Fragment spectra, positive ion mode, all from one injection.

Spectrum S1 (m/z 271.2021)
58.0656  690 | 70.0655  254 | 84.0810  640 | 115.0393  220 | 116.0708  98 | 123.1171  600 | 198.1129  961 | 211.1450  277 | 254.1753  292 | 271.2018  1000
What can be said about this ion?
Likely formula C14H26N2O3 ([M+H]+, ion C14H27N2O3+). Observed at 0.8 min.
Ranked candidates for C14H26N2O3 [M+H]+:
COC(=O)CCC(=O)NC1CC(C)(C)NC(C)(C)C1 0.19
CC1(C)CC(NC(=O)CCCC(=O)O)CC(C)(C)N1 0.13
none of these 0.68
Assigned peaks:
58.0656 = C3H8N+
70.0655 = C4H8N+
84.0810 = C5H10N+
115.0393 = C5H7O3+
116.0708 = C5H10NO2+
123.1171 = C9H15+
198.1129 = C10H16NO3+
211.1450 = C11H19N2O2+
254.1753 = C14H24NO3+
271.2018 = C14H27N2O3+ (precursor)

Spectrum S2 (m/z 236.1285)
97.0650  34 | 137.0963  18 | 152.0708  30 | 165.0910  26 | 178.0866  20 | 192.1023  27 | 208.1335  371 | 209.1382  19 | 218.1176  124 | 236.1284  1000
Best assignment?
Likely formula C13H17NO3 ([M+H]+, ion C13H18NO3+). Observed at 1.7 min.
Assigned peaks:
97.0650 = C6H9O+
137.0963 = C9H13O+
152.0708 = C8H10NO2+
165.0910 = C10H13O2+
178.0866 = C10H12NO2+
192.1023 = C11H14NO2+
208.1335 = C12H18NO2+
218.1176 = C13H16NO2+
236.1284 = C13H18NO3+ (precursor)

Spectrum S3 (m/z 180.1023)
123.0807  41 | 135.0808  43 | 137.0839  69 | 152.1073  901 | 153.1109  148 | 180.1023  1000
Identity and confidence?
C10H13NO2, seen as [M+H]+; assigned to fusaric acid, CCCCc1ccc(C(=O)O)nc1. Likely class: Pyridines and derivatives. Observed at 2.0 min.
Ranked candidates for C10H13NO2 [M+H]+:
fusaric acid, CCCCc1ccc(C(=O)O)nc1 0.94
none of these 0.06
Assigned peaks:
135.0808 = C9H11O+
152.1073 = C9H14NO+
180.1023 = C10H14NO2+ (precursor)

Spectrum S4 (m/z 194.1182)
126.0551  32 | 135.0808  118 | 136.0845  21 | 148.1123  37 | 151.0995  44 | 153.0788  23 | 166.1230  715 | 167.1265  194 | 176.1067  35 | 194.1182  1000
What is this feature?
Likely formula C11H15NO2 ([M+H]+, ion C11H16NO2+). Observed at 2.3 min.
Assigned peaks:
126.0551 = C6H8NO2+
135.0808 = C9H11O+
148.1123 = C10H14N+
166.1230 = C10H16NO+
176.1067 = C11H14NO+
194.1182 = C11H16NO2+ (precursor)

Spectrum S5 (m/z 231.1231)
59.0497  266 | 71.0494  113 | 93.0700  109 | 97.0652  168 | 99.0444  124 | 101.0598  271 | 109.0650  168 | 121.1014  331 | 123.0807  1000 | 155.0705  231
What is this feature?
Best ion formula, uncertain: C11H19O5+. Observed at 2.6 min.
Assigned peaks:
59.0497 = C3H7O+
71.0494 = C4H7O+
93.0700 = C7H9+
97.0652 = C6H9O+
99.0444 = C5H7O2+
101.0598 = C5H9O2+
109.0650 = C7H9O+
121.1014 = C9H13+
155.0705 = C8H11O3+

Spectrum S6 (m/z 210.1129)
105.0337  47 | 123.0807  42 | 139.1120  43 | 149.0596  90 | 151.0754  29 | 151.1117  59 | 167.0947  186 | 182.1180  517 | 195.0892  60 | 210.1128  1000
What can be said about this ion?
Likely formula C11H15NO3 ([M+H]+, ion C11H16NO3+). Observed at 2.6 min.
Assigned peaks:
105.0337 = C7H5O+
139.1120 = C9H15O+
149.0596 = C9H9O2+
151.0754 = C9H11O2+
151.1117 = C10H15O+
167.0947 = C9H13NO2+•
182.1180 = C10H16NO2+
195.0892 = C10H13NO3+•
210.1128 = C11H16NO3+ (precursor)

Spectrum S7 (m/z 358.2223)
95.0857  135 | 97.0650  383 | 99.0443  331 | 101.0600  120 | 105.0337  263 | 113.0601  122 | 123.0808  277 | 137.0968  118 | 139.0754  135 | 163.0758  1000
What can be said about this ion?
Composition C18H32NO6+; not identified further. Another ion of the same compound would help confirm this. Observed at 3.5 min.
Assigned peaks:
95.0857 = C7H11+
97.0650 = C6H9O+
99.0443 = C5H7O2+
101.0600 = C5H9O2+
105.0337 = C7H5O+
113.0601 = C6H9O2+
137.0968 = C9H13O+
139.0754 = C8H11O2+
163.0758 = C10H11O2+

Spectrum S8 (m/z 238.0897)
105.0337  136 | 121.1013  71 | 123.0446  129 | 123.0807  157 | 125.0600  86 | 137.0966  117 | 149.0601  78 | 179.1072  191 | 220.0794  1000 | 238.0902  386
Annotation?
Composition C12H16NO2S+; not identified further. Observed at 3.6 min.
Assigned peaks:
105.0337 = C7H5O+
121.1013 = C9H13+
123.0446 = C7H7O2+
125.0600 = C7H9O2+
137.0966 = C9H13O+
149.0601 = C9H9O2+
179.1072 = C11H15O2+
220.0794 = C12H14NOS+
238.0902 = C12H16NO2S+ (precursor)

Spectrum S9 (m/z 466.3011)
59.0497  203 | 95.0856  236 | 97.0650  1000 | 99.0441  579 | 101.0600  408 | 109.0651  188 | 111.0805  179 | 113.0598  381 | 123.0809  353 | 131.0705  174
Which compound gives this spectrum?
Likely formula C22H40O9 ([M+NH4]+, ion C22H44NO9+). Observed at 3.8 min.
Assigned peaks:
59.0497 = C3H7O+
95.0856 = C7H11+
97.0650 = C6H9O+
99.0441 = C5H7O2+
101.0600 = C5H9O2+
109.0651 = C7H9O+
111.0805 = C7H11O+
113.0598 = C6H9O2+
131.0705 = C6H11O3+

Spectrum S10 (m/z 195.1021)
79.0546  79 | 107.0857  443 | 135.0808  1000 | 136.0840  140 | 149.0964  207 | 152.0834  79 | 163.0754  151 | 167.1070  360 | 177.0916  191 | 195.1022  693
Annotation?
Level 3: related to the [M+H-H2O]+ ion of Vanylglycol, COc1cc(C(O)CO)ccc1O, with +C2H4 (+28.0313 Da). (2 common, 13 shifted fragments) That gives C11H15O3+. Treat the relationship as a lead only. Observed at 4.1 min.
Assigned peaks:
79.0546 = C6H7+
107.0857 = C8H11+
135.0808 = C9H11O+
149.0964 = C10H13O+
163.0754 = C10H11O2+
177.0916 = C11H13O2+
195.1022 = C11H15O3+ (precursor)

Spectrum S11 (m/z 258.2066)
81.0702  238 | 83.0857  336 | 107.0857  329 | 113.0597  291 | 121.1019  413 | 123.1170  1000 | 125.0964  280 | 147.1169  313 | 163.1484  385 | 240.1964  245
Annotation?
Composition C14H28NO3+; not identified further. Observed at 4.2 min.
Assigned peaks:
81.0702 = C6H9+
83.0857 = C6H11+
107.0857 = C8H11+
113.0597 = C6H9O2+
121.1019 = C9H13+
123.1170 = C9H15+
125.0964 = C8H13O+
147.1169 = C11H15+
163.1484 = C12H19+
240.1964 = C14H26NO2+

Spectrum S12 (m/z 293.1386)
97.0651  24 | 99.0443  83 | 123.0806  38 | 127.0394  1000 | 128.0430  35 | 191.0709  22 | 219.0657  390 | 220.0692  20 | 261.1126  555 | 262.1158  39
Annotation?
Best ion formula, uncertain: C16H21O5+. Observed at 4.4 min.
Assigned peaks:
99.0443 = C5H7O2+
127.0394 = C6H7O3+
219.0657 = C12H11O4+
261.1126 = C15H17O4+

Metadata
Organism or sample type: Homo sapiens
MS platform: Q Exactive
Study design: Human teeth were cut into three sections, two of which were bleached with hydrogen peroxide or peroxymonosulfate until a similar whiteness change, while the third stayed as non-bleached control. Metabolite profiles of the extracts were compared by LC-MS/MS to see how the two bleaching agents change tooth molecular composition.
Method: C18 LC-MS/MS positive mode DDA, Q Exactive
Treatment: peroxymonosulfate bleaching
Material: tooth crown (enamel and dentin)
Data set: phase 3 300 human teeth samples
Repository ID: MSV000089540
